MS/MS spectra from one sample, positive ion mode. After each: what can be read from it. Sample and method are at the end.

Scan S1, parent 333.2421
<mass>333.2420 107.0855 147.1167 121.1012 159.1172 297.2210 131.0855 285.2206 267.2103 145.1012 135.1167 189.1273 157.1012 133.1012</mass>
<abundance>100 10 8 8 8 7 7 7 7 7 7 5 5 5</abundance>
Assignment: C21H32O3, [M+H]+: Alfaxalone or an isomer (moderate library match). OC1CCC2(C)C(CCC3C4CCC(C(C)=O)C4(C)CC(=O)C32)C1. It comes off at 241 s.
Peak formulas, by exact mass: 107.0855 = C8H11+; 121.1012 = C9H13+; 131.0855 = C10H11+; 133.1012 = C10H13+; 135.1167 = C10H15+; 145.1012 = C11H13+; 147.1167 = C11H15+; 157.1012 = C12H13+; 159.1172 = C12H15+; 297.2210 = C21H29O+ loss of 2 H2O; 333.2420 = C21H33O3+ (precursor)

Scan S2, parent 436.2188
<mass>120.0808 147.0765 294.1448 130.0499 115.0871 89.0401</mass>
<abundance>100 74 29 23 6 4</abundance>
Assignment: Ion C20H30N5O6+, likely [M+H]+ of C20H29N5O6; structure open. Likely class: Polypeptides. (p = 1.00). It comes off at 53 s.
Ranked candidates for C20H29N5O6 [M+H]+: CC(N)C(=O)NC(C)C(=O)NC(Cc1ccccc1)C(=O)NC(CCC(N)=O)C(=O)O (in silico) (0.14); none of these (0.86)
Peak formulas, by exact mass: 115.0871 = C5H11N2O+; 120.0808 = C8H10N+; 130.0499 = C5H8NO3+; 147.0765 = C5H11N2O3+; 294.1448 = C14H20N3O4+

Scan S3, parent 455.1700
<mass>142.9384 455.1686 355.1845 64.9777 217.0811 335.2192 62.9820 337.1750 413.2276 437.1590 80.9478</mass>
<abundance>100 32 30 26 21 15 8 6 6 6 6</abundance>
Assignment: No annotation. It comes off at 240 s.

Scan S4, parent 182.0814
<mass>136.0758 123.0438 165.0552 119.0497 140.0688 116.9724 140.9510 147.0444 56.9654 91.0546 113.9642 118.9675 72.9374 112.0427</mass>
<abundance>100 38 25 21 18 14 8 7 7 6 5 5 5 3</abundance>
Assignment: [M+H]+ of Tyrosine (C9H11NO3); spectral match. NC(Cc1ccc(O)cc1)C(=O)O. Class: Carboxylic acids and derivatives. It comes off at 184 s.
Peak formulas, by exact mass: 91.0546 = C7H7+ loss of C2H5NO3; 119.0497 = C8H7O+ loss of CH5NO2; 123.0438 = C7H7O2+ loss of C2H5NO; 136.0758 = C8H10NO+ loss of CH2O2; 147.0444 = C9H7O2+ loss of H2O + NH3; 165.0552 = C9H9O3+ loss of NH3

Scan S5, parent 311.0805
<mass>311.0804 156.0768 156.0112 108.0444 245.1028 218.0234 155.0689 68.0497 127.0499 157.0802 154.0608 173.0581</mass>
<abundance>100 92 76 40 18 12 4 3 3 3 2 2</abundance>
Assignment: Neutral formula C12H14N4O4S ([M+H]+); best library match Sulfadimethoxine, SMILES COc1cc(NS(=O)(=O)c2ccc(N)cc2)nc(OC)n1. It comes off at 226 s.
Peak formulas, by exact mass: 108.0444 = C6H6NO+; 156.0112 = C6H6NO2S+ (piece *S(=O)(=O)c1ccc(N)cc1); 156.0768 = C6H10N3O2+ (piece *Nc1cc(OC)nc(OC)n1); 218.0234 = C6H8N3O4S+ (piece *S(=O)(=O)Nc1cc(OC)nc(OC)n1); 245.1028 = C12H13N4O2+ loss of H2O2S; 311.0804 = C12H15N4O4S+ (precursor)

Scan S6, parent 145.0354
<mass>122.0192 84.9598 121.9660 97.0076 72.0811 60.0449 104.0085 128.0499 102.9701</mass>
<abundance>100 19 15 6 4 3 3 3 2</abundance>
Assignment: No annotation. It comes off at 44 s.

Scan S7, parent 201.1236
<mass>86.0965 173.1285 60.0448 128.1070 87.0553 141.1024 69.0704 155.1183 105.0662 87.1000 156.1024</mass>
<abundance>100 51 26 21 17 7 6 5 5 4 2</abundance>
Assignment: Ion C9H17N2O3+, likely [M+H]+ of C9H16N2O3; structure open. (p = 0.87). It comes off at 159 s.
Ranked candidates for C9H16N2O3 [M+H]+: Cyclo-(Ile-Ser), CCC(C)C1NC(=O)C(CO)NC1=O (0.22); CC(C)CC1N=C(O)C(CO)N=C1O (0.19); none of these (0.59)
Peak formulas, by exact mass: 60.0448 = C2H6NO+; 69.0704 = C5H9+; 86.0965 = C5H12N+; 87.0553 = C3H7N2O+; 105.0662 = C3H9N2O2+ loss of C6H8O; 128.1070 = C7H14NO+ loss of C2H3NO2; 141.1024 = C7H13N2O+ loss of C2H4O2; 155.1183 = C8H15N2O+ loss of CH2O2; 173.1285 = C8H17N2O2+ loss of CO

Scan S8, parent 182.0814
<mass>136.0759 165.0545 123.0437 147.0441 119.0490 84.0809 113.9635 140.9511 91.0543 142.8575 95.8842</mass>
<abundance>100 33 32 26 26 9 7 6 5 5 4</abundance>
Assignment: [M+H]+, C9H11NO3, NC(Cc1ccc(O)cc1)C(=O)O, Tyrosine [level 2]. It comes off at 36 s.
Peak formulas, by exact mass: 91.0543 = C7H7+ loss of C2H5NO3; 119.0490 = C8H7O+ loss of CH5NO2; 123.0437 = C7H7O2+ loss of C2H5NO; 136.0759 = C8H10NO+ loss of CH2O2; 147.0441 = C9H7O2+ loss of H2O + NH3; 165.0545 = C9H9O3+ loss of NH3

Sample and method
Sample origin: Rattus
Instrument: Q Exactive
Preparation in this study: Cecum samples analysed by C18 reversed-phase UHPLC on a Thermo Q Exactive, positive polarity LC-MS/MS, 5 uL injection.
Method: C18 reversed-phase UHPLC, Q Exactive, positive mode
Material: cecum
Data set: SEED - Rat Cecum
MassIVE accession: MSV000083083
